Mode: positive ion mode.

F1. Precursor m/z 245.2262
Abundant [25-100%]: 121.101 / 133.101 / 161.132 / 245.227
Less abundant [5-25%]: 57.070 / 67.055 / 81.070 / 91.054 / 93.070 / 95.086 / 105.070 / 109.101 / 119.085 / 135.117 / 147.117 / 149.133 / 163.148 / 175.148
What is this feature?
Composition C18H29+; not identified further. (p = 1.00). Retention time: 7.4 min.
Peak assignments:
- 57.070 C4H9+ loss of C14H20
- 67.055 C5H7+ loss of C13H22
- 81.070 C6H9+ loss of C12H20
- 91.054 C7H7+ loss of C11H22
- 93.070 C7H9+ loss of C11H20
- 95.086 C7H11+ loss of C11H18
- 105.070 C8H9+ loss of C10H20
- 109.101 C8H13+ loss of C10H16
- 119.085 C9H11+ loss of C9H18
- 121.101 C9H13+ loss of C9H16
- 133.101 C10H13+ loss of C8H16
- 135.117 C10H15+ loss of C8H14
- 147.117 C11H15+ loss of C7H14
- 149.133 C11H17+ loss of C7H12
- 161.132 C12H17+ loss of C6H12
- 163.148 C12H19+ loss of C6H10
- 175.148 C13H19+ loss of C5H10
- 245.227 C18H29+ precursor

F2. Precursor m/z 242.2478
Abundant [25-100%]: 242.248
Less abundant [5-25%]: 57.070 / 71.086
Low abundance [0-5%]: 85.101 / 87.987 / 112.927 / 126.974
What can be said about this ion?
Composition C15H32NO+; not identified further. (p = 1.00). Retention time: 7.5 min.
Peak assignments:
- 57.070 C4H9+ loss of C11H23NO
- 71.086 C5H11+ loss of C10H21NO
- 85.101 C6H13+ loss of C9H19NO
- 242.248 C15H32NO+ precursor

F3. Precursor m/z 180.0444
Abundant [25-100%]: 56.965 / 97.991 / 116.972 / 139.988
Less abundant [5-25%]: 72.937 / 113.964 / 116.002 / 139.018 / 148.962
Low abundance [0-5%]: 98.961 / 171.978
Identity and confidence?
Unknown. Retention time: 7.5 min.

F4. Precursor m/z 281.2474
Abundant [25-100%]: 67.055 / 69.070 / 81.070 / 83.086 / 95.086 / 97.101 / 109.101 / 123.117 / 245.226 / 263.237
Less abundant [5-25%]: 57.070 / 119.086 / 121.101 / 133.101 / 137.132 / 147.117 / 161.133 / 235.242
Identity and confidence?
Composition C18H33O2+; not identified further. Class: Fatty Acyls. (p = 1.00). Retention time: 7.5 min.
Peak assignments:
- 57.070 C4H9+
- 67.055 C5H7+
- 69.070 C5H9+
- 81.070 C6H9+
- 83.086 C6H11+ loss of C12H22O2
- 95.086 C7H11+ loss of C11H22O2
- 97.101 C7H13+ loss of C11H20O2
- 109.101 C8H13+ loss of C10H20O2
- 119.086 C9H11+ loss of C9H22O2
- 121.101 C9H13+ loss of C9H20O2
- 123.117 C9H15+ loss of C9H18O2
- 133.101 C10H13+ loss of C8H20O2
- 137.132 C10H17+ loss of C8H16O2
- 147.117 C11H15+ loss of C7H18O2
- 235.242 C17H31+ loss of CH2O2
- 245.226 C18H29+ loss of 2 H2O
- 263.237 C18H31O+ loss of H2O

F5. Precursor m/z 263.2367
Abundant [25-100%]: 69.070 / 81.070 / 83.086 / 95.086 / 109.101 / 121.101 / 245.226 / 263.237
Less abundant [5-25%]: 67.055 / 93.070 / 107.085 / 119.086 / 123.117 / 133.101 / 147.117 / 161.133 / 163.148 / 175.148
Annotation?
Composition C18H31O+; not identified further. Class: Fatty Acyls. (p = 1.00). Retention time: 7.5 min.
Peak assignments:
- 67.055 C5H7+ loss of C13H24O
- 69.070 C5H9+ loss of C13H22O
- 81.070 C6H9+ loss of C12H22O
- 83.086 C6H11+ loss of C12H20O
- 93.070 C7H9+ loss of C11H22O
- 95.086 C7H11+ loss of C11H20O
- 107.085 C8H11+ loss of C10H20O
- 109.101 C8H13+ loss of C10H18O
- 119.086 C9H11+ loss of C9H20O
- 121.101 C9H13+ loss of C9H18O
- 123.117 C9H15+ loss of C9H16O
- 133.101 C10H13+ loss of C8H18O
- 147.117 C11H15+ loss of C7H16O
- 161.133 C12H17+ loss of C6H14O
- 163.148 C12H19+ loss of C6H12O
- 175.148 C13H19+ loss of C5H12O
- 245.226 C18H29+ loss of H2O
- 263.237 C18H31O+ precursor

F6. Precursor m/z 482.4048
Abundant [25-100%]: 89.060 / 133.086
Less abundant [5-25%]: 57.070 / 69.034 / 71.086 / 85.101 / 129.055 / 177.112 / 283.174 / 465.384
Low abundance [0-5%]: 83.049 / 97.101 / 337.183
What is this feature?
C25H56NO7+; most likely C25H52O7 as [M+NH4]+. No structure assigned. Class: Organooxygen compounds. (p = 0.96). Retention time: 7.5 min.
Peak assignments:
- 57.070 C4H9+
- 69.034 C4H5O+
- 71.086 C5H11+
- 85.101 C6H13+
- 129.055 C6H9O3+
- 283.174 C12H27O7+ loss of C13H29N
Chance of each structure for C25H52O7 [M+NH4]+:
- CCCCCCCCCCCCCOCCOCCOCCOCCOCCOCCO: 30%
- CC(C)CCCCCCCCCCOCCOCCOCCOCCOCCOCCO: 11%
- something else: 59%

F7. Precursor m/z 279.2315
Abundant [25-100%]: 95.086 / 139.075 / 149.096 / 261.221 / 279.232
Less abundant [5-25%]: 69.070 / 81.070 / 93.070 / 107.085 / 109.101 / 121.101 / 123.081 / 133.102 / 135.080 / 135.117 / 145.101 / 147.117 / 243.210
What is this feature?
Composition C18H31O2+; not identified further. May be an in-source fragment. (p = 0.99). Retention time: 7.5 min.
Peak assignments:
- 69.070 C5H9+
- 81.070 C6H9+ loss of C12H22O2
- 93.070 C7H9+ loss of C11H22O2
- 95.086 C7H11+ loss of C11H20O2
- 107.085 C8H11+ loss of C10H20O2
- 109.101 C8H13+ loss of C10H18O2
- 121.101 C9H13+ loss of C9H18O2
- 123.081 C8H11O+ loss of C10H20O
- 133.102 C10H13+ loss of C8H18O2
- 135.080 C9H11O+ loss of C9H20O
- 135.117 C10H15+ loss of C8H16O2
- 139.075 C8H11O2+ loss of C10H20
- 145.101 C11H13+ loss of C7H18O2
- 147.117 C11H15+ loss of C7H16O2
- 149.096 C10H13O+ loss of C8H18O
- 243.210 C18H27+ loss of 2 H2O
- 261.221 C18H29O+ loss of H2O
- 279.232 C18H31O2+ precursor

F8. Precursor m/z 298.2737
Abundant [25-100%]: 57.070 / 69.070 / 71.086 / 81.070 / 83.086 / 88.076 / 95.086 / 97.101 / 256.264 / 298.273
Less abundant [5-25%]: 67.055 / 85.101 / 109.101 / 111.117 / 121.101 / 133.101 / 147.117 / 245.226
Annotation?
Composition C18H36NO2+; not identified further. (p = 1.00). Retention time: 7.6 min.
Peak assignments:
- 57.070 C4H9+
- 67.055 C5H7+
- 69.070 C5H9+
- 71.086 C5H11+
- 81.070 C6H9+
- 83.086 C6H11+
- 85.101 C6H13+
- 95.086 C7H11+
- 97.101 C7H13+
- 109.101 C8H13+ loss of C10H23NO2
- 111.117 C8H15+ loss of C10H21NO2
- 121.101 C9H13+ loss of C9H23NO2
- 133.101 C10H13+ loss of C8H23NO2
- 147.117 C11H15+ loss of C7H21NO2
- 245.226 C18H29+ loss of 2 H2O + NH3
- 256.264 C16H34NO+ loss of C2H2O
- 298.273 C18H36NO2+ precursor

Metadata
Instrument: Q Exactive
Run type: blank
Method: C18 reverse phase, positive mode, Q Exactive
Data set: ONR Primary - plasma
Accession: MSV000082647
